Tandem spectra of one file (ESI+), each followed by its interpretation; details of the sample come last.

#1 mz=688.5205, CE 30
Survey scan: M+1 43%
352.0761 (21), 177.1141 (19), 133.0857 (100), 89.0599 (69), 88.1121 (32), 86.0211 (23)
Ion formula C34H74NO12+; adduct and structure open. Likely class: Organooxygen compounds. (p = 0.98). Eluted at 19.9 min.
Peaks: 89.0599: C4H9O2+ | 133.0857: C6H13O3+ | 177.1141: C11H15NO+•

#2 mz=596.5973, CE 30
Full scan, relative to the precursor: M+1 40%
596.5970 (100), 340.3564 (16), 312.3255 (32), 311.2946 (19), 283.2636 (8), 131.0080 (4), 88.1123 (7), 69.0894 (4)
Ion formula C38H78NO3+; adduct and structure open. Likely class: Fatty Acyls. (p = 1.00). Eluted at 19.2 min.
Peaks: 283.2636: C18H35O2+ | 311.2946: C20H39O2+ | 312.3255: C20H42NO+ | 340.3564: C22H46NO+ | 596.5970: C38H78NO3+ (precursor)

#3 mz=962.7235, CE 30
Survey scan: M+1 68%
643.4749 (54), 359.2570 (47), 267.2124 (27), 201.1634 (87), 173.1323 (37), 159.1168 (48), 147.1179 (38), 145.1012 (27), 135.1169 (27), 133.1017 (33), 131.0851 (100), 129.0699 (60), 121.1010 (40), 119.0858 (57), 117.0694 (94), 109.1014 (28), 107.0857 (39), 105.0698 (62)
Ion formula C63H96NO6+; adduct and structure open. Likely class: Glycerolipids. (p = 0.99). Eluted at 19.0 min.
Peaks: 105.0698: C8H9+ | 107.0857: C8H11+ | 109.1014: C8H13+ | 117.0694: C9H9+ | 119.0858: C9H11+ | 121.1010: C9H13+ | 129.0699: C10H9+ | 131.0851: C10H11+ | 133.1017: C10H13+ | 135.1169: C10H15+ | 145.1012: C11H13+ | 159.1168: C12H15+ | 173.1323: C13H17+ | 201.1634: C15H21+ | 359.2570: C23H35O3+ | 643.4749: C46H61NO+•

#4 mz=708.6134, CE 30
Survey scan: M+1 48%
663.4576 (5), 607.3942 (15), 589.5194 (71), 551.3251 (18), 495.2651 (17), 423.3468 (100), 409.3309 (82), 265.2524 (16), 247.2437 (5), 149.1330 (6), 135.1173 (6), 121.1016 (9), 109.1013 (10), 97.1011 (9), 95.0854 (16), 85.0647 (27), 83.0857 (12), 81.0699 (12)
Ion formula probably C43H82NO6+. Eluted at 18.8 min.
Peaks: 81.0699: C6H9+ | 83.0857: C6H11+ | 85.0647: C5H9O+ | 95.0854: C7H11+ | 97.1011: C7H13+ | 109.1013: C8H13+ | 121.1016: C9H13+ | 135.1173: C10H15+ | 149.1330: C11H17+ | 265.2524: C18H33O+ | 409.3309: C25H45O4+ | 423.3468: C26H47O4+ | 589.5194: C38H69O4+

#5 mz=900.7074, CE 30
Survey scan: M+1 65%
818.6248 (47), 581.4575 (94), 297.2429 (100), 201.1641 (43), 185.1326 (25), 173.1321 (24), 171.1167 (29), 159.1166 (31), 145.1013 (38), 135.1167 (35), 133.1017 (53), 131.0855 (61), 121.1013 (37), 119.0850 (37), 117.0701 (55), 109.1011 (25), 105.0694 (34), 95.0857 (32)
Ion formula C58H94NO6+; adduct and structure open. Likely class: Glycerolipids. (p = 1.00). Eluted at 19.4 min.
Peaks: 95.0857: C7H11+ | 105.0694: C8H9+ | 109.1011: C8H13+ | 117.0701: C9H9+ | 119.0850: C9H11+ | 121.1013: C9H13+ | 131.0855: C10H11+ | 133.1017: C10H13+ | 135.1167: C10H15+ | 145.1013: C11H13+ | 159.1166: C12H15+ | 171.1167: C13H15+ | 173.1321: C13H17+ | 185.1326: C14H17+ | 201.1641: C15H21+ | 297.2429: C18H33O3+ | 581.4575: C41H59NO+•

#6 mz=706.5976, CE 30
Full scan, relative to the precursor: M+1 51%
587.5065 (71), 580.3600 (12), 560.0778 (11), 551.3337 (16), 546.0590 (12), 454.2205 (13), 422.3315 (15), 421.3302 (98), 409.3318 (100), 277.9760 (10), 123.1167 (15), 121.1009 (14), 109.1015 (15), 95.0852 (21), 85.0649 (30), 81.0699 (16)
Ion formula C43H80NO6+; adduct and structure open. Likely class: Glycerolipids. (p = 0.99). Eluted at 18.1 min.
Peaks: 81.0699: C6H9+ | 85.0649: C5H9O+ | 95.0852: C7H11+ | 109.1015: C8H13+ | 121.1009: C9H13+ | 123.1167: C9H15+ | 409.3318: C25H45O4+ | 421.3302: C26H45O4+ | 587.5065: C41H65NO+•

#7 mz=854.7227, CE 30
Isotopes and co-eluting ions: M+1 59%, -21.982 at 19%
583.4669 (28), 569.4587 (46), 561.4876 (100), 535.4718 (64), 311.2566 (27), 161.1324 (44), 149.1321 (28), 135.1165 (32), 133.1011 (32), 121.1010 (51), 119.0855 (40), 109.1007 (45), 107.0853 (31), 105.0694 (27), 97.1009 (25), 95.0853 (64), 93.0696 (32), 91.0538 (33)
Ion formula probably C54H96NO6+. Eluted at 20.2 min.
Peaks: 91.0538: C7H7+ | 93.0696: C7H9+ | 95.0853: C7H11+ | 97.1009: C7H13+ | 105.0694: C8H9+ | 107.0853: C8H11+ | 109.1007: C8H13+ | 119.0855: C9H11+ | 121.1010: C9H13+ | 133.1011: C10H13+ | 135.1165: C10H15+ | 149.1321: C11H17+ | 161.1324: C12H17+ | 535.4718: C34H63O4+ | 561.4876: C36H65O4+

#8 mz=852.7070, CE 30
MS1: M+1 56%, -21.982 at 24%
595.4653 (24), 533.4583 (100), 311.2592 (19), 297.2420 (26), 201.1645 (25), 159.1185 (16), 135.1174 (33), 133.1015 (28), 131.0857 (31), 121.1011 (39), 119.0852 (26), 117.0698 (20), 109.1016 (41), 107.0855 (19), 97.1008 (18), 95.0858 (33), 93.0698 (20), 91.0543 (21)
Ion formula C54H94NO6+; adduct and structure open. Likely class: Glycerolipids. (p = 0.99). Eluted at 19.9 min.
Peaks: 91.0543: C7H7+ | 93.0698: C7H9+ | 95.0858: C7H11+ | 97.1008: C7H13+ | 107.0855: C8H11+ | 109.1016: C8H13+ | 117.0698: C9H9+ | 119.0852: C9H11+ | 121.1011: C9H13+ | 131.0857: C10H11+ | 133.1015: C10H13+ | 135.1174: C10H15+ | 297.2420: C18H33O3+ | 533.4583: C37H59NO+•

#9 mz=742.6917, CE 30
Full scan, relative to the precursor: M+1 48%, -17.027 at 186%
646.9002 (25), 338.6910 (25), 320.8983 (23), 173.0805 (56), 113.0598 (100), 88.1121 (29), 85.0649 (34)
Level 4: C45H92NO6+. Eluted at 18.3 min.
Peaks: 85.0649: C5H9O+ | 113.0598: C6H9O2+ | 173.0805: C8H13O4+

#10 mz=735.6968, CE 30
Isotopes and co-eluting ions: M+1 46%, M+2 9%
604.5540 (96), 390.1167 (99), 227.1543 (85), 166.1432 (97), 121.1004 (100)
Ion formula C46H91N2O4+; adduct and structure open. This ion alone may not settle the call. (p = 0.92). Eluted at 20.4 min.
Peaks: 121.1004: C9H13+ | 227.1543: C15H19N2+ | 604.5540: C38H72N2O3+•

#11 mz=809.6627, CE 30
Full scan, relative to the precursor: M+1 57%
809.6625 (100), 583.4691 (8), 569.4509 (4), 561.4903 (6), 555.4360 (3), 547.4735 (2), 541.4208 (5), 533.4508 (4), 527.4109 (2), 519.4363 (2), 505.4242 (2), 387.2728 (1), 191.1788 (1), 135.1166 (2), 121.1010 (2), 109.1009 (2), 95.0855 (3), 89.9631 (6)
Likely formula C50H90O6 ([M+Na]+, ion C50H90NaO6+). Likely class: Glycerolipids. (p = 0.98). Eluted at 20.3 min.
Peaks: 95.0855: C7H11+ | 109.1009: C8H13+ | 121.1010: C9H13+ | 135.1166: C10H15+ | 191.1788: C14H23+ | 387.2728: C21H39O6+ | 505.4242: C32H57O4+ | 519.4363: C31H60NaO4+ | 541.4208: C33H58NaO4+ | 555.4360: C34H60NaO4+ | 583.4691: C36H64NaO4+ | 809.6625: C50H90NaO6+ (precursor)

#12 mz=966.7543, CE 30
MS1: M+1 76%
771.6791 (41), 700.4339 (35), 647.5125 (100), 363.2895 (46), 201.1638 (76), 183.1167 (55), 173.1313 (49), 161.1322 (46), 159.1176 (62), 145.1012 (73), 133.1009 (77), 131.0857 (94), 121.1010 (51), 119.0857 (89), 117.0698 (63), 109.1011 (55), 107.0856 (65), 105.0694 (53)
Ion formula C63H100NO6+; adduct and structure open. Likely class: Glycerolipids. (p = 0.97). Eluted at 19.8 min.
Peaks: 105.0694: C8H9+ | 107.0856: C8H11+ | 109.1011: C8H13+ | 117.0698: C9H9+ | 119.0857: C9H11+ | 121.1010: C9H13+ | 131.0857: C10H11+ | 133.1009: C10H13+ | 145.1012: C11H13+ | 159.1176: C12H15+ | 161.1322: C12H17+ | 173.1313: C13H17+ | 183.1167: C14H15+ | 201.1638: C15H21+ | 363.2895: C23H39O3+ | 647.5125: C39H69NO6+• | 771.6791: C57H87+

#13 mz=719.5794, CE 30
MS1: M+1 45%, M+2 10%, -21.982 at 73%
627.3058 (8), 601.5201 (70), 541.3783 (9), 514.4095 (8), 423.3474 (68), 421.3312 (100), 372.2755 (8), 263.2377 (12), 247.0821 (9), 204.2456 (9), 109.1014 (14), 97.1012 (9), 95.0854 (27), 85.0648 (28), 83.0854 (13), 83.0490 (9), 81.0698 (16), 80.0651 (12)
Likely formula C42H80O7 ([M+Na]+, ion C42H80NaO7+). This ion alone may not settle the call. (p = 0.92). Eluted at 18.4 min.
Peaks: 81.0698: C6H9+ | 83.0490: C5H7O+ | 83.0854: C6H11+ | 85.0648: C5H9O+ | 95.0854: C7H11+ | 97.1012: C7H13+ | 109.1014: C8H13+ | 421.3312: C26H45O4+ | 423.3474: C26H47O4+

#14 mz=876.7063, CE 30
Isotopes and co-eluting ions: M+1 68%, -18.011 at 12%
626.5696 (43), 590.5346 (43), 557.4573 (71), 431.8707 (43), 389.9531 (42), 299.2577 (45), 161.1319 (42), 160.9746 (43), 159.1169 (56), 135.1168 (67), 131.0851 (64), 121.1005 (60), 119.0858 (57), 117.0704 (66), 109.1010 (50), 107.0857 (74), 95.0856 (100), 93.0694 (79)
Ion formula C56H94NO6+; adduct and structure open. Likely class: Glycerolipids. (p = 1.00). Eluted at 19.6 min.
Peaks: 93.0694: C7H9+ | 95.0856: C7H11+ | 107.0857: C8H11+ | 109.1010: C8H13+ | 117.0704: C9H9+ | 119.0858: C9H11+ | 121.1005: C9H13+ | 131.0851: C10H11+ | 135.1168: C10H15+ | 159.1169: C12H15+ | 161.1319: C12H17+ | 299.2577: C18H35O3+ | 557.4573: C39H59NO+• | 590.5346: C34H72NO6+ | 626.5696: C38H76NO5+

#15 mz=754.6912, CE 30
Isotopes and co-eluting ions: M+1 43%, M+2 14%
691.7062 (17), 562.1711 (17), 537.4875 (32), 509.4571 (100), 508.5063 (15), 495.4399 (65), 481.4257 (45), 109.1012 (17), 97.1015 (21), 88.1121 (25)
Ion formula C46H92NO6+; adduct and structure open. Likely class: Glycerolipids. (p = 1.00). Eluted at 20.5 min.
Peaks: 97.1015: C7H13+ | 109.1012: C8H13+ | 481.4257: C30H57O4+ | 495.4399: C31H59O4+ | 509.4571: C32H61O4+ | 537.4875: C34H65O4+

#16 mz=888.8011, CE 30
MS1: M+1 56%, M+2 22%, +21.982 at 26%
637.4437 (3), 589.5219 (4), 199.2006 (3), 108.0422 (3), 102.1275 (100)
Ion formula C56H106NO6+; adduct and structure open. Likely class: Glycerolipids. (p = 0.92). Eluted at 20.4 min.

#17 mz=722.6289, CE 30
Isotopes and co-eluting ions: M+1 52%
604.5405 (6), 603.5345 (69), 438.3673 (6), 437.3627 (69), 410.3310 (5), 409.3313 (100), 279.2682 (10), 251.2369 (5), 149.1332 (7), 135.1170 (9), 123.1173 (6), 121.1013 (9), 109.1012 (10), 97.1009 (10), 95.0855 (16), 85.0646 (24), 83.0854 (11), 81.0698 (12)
Ion formula probably C44H84NO6+. Eluted at 19.4 min.
Peaks: 81.0698: C6H9+ | 83.0854: C6H11+ | 85.0646: C5H9O+ | 95.0855: C7H11+ | 97.1009: C7H13+ | 109.1012: C8H13+ | 121.1013: C9H13+ | 123.1173: C9H15+ | 135.1170: C10H15+ | 149.1332: C11H17+ | 251.2369: C17H31O+ | 279.2682: C19H35O+ | 409.3313: C25H45O4+ | 437.3627: C27H49O4+ | 603.5345: C39H71O4+

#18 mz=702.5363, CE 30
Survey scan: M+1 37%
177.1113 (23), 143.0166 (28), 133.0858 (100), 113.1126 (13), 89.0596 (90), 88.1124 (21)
Ion formula C35H76NO12+; adduct and structure open. Likely class: Organooxygen compounds. (p = 0.98). Eluted at 20.6 min.
Peaks: 89.0596: C4H9O2+ | 133.0858: C6H13O3+ | 177.1113: C8H17O4+

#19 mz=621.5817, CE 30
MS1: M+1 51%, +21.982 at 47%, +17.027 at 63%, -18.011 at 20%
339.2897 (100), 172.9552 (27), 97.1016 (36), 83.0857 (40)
Ion formula C40H77O4+; adduct and structure open. Likely class: Glycerolipids. (p = 0.96). Eluted at 18.8 min.
Peaks: 83.0857: C6H11+ | 97.1016: C7H13+ | 339.2897: C21H39O3+

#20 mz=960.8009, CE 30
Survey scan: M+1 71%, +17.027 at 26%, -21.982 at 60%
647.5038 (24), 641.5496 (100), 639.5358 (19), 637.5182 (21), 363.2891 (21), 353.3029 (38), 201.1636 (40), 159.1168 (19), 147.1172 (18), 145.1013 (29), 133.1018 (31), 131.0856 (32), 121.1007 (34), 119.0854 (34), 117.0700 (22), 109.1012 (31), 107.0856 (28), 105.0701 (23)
Lipid: TG 59:9 (C62H102O6, [M+NH4]+). Sum composition; the individual chains are not resolved. Eluted at 20.7 min.
Peaks: 105.0701: C8H9+ | 107.0856: C8H11+ | 109.1012: C8H13+ | 117.0700: C9H9+ | 119.0854: C9H11+ | 121.1007: C9H13+ | 131.0856: C10H11+ | 133.1018: C10H13+ | 145.1013: C11H13+ | 147.1172: C11H15+ | 159.1168: C12H15+ | 201.1636: C15H21+ | 363.2891: C23H39O3+ | 637.5182: C42H69O4+ | 639.5358: C45H69NO+• | 641.5496: C42H73O4+ | 647.5038: C43H67O4+

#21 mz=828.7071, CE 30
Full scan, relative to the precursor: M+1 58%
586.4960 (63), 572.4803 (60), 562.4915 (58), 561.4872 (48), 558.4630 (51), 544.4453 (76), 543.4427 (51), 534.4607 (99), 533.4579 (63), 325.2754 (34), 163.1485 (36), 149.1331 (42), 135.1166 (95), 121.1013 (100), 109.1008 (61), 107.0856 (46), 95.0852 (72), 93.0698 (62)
Ion formula C52H94NO6+; adduct and structure open. (p = 0.93). Eluted at 20.1 min.
Peaks: 93.0698: C7H9+ | 95.0852: C7H11+ | 107.0856: C8H11+ | 109.1008: C8H13+ | 121.1013: C9H13+ | 135.1166: C10H15+ | 149.1331: C11H17+ | 163.1485: C12H19+ | 325.2754: C23H35N+• | 558.4630: C36H62O4+• | 561.4872: C36H65O4+ | 572.4803: C37H64O4+• | 586.4960: C38H66O4+•

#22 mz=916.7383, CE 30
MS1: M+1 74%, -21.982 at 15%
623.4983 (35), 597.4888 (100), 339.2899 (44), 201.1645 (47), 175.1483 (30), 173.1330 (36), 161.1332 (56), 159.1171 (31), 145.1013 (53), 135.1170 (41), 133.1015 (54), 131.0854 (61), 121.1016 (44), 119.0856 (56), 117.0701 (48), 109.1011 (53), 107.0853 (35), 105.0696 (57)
Ion formula C59H98NO6+; adduct and structure open. Likely class: Glycerolipids. (p = 1.00). Eluted at 20.0 min.
Peaks: 105.0696: C8H9+ | 107.0853: C8H11+ | 109.1011: C8H13+ | 117.0701: C9H9+ | 119.0856: C9H11+ | 121.1016: C9H13+ | 131.0854: C10H11+ | 133.1015: C10H13+ | 135.1170: C10H15+ | 145.1013: C11H13+ | 159.1171: C12H15+ | 161.1332: C12H17+ | 173.1330: C13H17+ | 175.1483: C13H19+ | 339.2899: C21H39O3+ | 597.4888: C42H63NO+•

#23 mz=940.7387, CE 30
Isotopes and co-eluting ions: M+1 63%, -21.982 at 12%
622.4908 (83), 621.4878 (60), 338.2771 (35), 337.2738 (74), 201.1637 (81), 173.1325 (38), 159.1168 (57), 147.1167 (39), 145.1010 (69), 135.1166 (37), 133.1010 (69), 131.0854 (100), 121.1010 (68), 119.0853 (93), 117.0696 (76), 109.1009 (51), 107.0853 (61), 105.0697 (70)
Likely formula C61H94O6 ([M+NH4]+, ion C61H98NO6+). Likely class: Glycerolipids. (p = 0.98). Eluted at 19.7 min.
Peaks: 105.0697: C8H9+ | 107.0853: C8H11+ | 109.1009: C8H13+ | 117.0696: C9H9+ | 119.0853: C9H11+ | 121.1010: C9H13+ | 131.0854: C10H11+ | 133.1010: C10H13+ | 135.1166: C10H15+ | 145.1010: C11H13+ | 147.1167: C11H15+ | 159.1168: C12H15+ | 173.1325: C13H17+ | 201.1637: C15H21+ | 337.2738: C21H37O3+ | 621.4878: C41H65O4+

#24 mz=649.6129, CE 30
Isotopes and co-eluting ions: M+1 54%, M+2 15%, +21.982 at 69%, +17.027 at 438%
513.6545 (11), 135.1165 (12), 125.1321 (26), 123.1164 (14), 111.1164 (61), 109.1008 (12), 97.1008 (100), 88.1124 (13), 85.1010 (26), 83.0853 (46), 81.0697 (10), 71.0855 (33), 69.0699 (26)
Ion formula probably C42H81O4+. (p = 0.80). Eluted at 20.0 min.
Peaks: 69.0699: C5H9+ | 71.0855: C5H11+ | 81.0697: C6H9+ | 83.0853: C6H11+ | 85.1010: C6H13+ | 97.1008: C7H13+ | 109.1008: C8H13+ | 111.1164: C8H15+ | 123.1164: C9H15+ | 125.1321: C9H17+ | 135.1165: C10H15+

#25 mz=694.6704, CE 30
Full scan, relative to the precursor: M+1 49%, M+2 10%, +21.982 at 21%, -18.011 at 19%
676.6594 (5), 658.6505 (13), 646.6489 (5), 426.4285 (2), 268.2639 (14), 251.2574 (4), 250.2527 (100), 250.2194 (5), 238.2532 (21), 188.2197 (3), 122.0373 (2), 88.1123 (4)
Likely formula C44H87NO4 ([M+H]+, ion C44H88NO4+). Likely class: Sphingolipids. (p = 0.99). Eluted at 19.4 min.
Peaks: 238.2532: C16H32N+ | 250.2527: C17H32N+ | 268.2639: C17H34NO+ | 646.6489: C43H84NO2+ (loss of CH4O2) | 658.6505: C44H84NO2+ (loss of 2 H2O) | 676.6594: C44H86NO3+ (loss of H2O)

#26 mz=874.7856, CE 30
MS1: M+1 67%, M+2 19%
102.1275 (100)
Ion formula C55H104NO6+; adduct and structure open. (p = 0.91). Eluted at 20.2 min.
Peaks: 102.1275: C6H16N+

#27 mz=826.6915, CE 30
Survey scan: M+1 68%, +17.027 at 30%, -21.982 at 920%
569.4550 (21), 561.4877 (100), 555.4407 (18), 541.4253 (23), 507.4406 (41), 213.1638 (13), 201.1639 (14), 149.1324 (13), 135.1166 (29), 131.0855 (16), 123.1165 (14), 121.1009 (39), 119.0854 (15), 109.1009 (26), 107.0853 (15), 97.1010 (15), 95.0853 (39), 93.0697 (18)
Likely formula C52H88O6 ([M+NH4]+, ion C52H92NO6+). Likely class: Glycerolipids. (p = 0.99). Eluted at 19.9 min.
Peaks: 93.0697: C7H9+ | 95.0853: C7H11+ | 97.1010: C7H13+ | 107.0853: C8H11+ | 109.1009: C8H13+ | 119.0854: C9H11+ | 121.1009: C9H13+ | 123.1165: C9H15+ | 131.0855: C10H11+ | 135.1166: C10H15+ | 149.1324: C11H17+ | 201.1639: C15H21+ | 213.1638: C16H21+ | 507.4406: C32H59O4+ | 541.4253: C35H57O4+ | 555.4407: C36H59O4+ | 561.4877: C36H65O4+ | 569.4550: C37H61O4+

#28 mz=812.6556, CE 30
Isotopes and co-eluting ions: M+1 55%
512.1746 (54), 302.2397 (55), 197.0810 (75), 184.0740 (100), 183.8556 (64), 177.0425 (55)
Level 4: C47H91NO7P+. Eluted at 18.6 min.
Peaks: 177.0425: C9H7NO3+• | 184.0740: C5H15NO4P+ | 197.0810: C10H13O4+

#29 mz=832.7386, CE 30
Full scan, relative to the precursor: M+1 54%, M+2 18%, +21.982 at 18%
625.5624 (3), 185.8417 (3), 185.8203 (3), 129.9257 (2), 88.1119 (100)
Ion formula C52H98NO6+; adduct and structure open. (p = 0.93). Eluted at 19.7 min.

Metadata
Organism: Caenorhabditis elegans
MS platform: Thermo Orbitrap ID-X Tribrid
Study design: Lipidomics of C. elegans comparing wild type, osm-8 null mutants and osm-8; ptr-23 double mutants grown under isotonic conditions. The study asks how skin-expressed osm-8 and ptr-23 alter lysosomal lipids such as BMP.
This injection: time: day 1 adult; genotype: osm-8(dr170) mutant; material: whole worms (day 1 adults); medium: NGM plates with OP50, 51 mM NaCl; method: positive mode lipidomics, C18
Project: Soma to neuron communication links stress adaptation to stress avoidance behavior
